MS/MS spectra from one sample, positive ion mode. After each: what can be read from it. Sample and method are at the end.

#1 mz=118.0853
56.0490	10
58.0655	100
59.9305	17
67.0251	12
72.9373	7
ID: Ion formula C5H12NO2+; adduct and structure open. (p = 0.99). Retention 0.2 min.

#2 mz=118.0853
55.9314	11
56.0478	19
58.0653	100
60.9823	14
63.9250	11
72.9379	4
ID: Ion formula C5H12NO2+; adduct and structure open. Class: Carboxylic acids and derivatives. (p = 0.97). Retention 0.3 min.

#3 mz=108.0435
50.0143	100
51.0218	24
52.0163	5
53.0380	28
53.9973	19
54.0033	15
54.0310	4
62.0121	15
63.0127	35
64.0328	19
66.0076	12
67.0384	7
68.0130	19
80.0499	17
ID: Likely formula C6H5NO ([M+H]+, ion C6H6NO+). (p = 0.91). Retention 0.4 min.
Ranked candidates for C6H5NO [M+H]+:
- 5-methylidenepyridin-2-one, C=C1C=CC(=O)N=C1 (0.05)
- C=CC=CC(=O)C#N (in silico) (0.03)
- 3-methylidenepyridin-2-one, C=C1C=CC=NC1=O (0.03)
- something else (0.89)

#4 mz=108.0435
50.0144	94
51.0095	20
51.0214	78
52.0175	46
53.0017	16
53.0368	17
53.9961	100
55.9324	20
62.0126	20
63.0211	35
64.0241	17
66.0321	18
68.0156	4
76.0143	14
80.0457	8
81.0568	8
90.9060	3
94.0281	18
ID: Ion formula C6H6NO+; adduct and structure open. (p = 1.00). Retention 0.4 min.

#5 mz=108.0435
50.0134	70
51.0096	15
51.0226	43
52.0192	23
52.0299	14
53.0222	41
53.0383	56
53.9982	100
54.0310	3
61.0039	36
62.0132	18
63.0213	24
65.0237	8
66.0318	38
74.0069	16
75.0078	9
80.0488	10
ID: Ion formula C6H6NO+; adduct and structure open. (p = 0.96). Retention 0.4 min.

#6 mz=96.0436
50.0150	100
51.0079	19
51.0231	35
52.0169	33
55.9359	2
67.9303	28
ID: Ion formula C5H6NO+; adduct and structure open. (p = 0.99). Retention 0.4 min.

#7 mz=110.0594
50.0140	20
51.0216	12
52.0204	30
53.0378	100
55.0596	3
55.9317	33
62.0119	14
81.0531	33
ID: Ion formula C6H8NO+; adduct and structure open. (p = 0.99). Retention 0.4 min.

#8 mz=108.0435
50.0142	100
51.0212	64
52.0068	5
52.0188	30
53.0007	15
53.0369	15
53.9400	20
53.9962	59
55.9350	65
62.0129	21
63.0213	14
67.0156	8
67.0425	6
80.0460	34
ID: Likely formula C6H5NO ([M+H]+, ion C6H6NO+). (p = 0.91). Retention 0.4 min.

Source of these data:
Species: Antarctic bacteria
Instrument: Agilent QTOF
Preparation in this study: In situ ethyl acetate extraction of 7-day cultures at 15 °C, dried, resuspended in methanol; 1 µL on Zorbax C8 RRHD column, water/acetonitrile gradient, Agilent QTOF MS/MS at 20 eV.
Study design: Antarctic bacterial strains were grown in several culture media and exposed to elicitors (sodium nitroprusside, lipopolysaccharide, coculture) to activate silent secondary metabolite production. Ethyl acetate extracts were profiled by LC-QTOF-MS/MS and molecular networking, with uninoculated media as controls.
This injection: medium: M2
Project: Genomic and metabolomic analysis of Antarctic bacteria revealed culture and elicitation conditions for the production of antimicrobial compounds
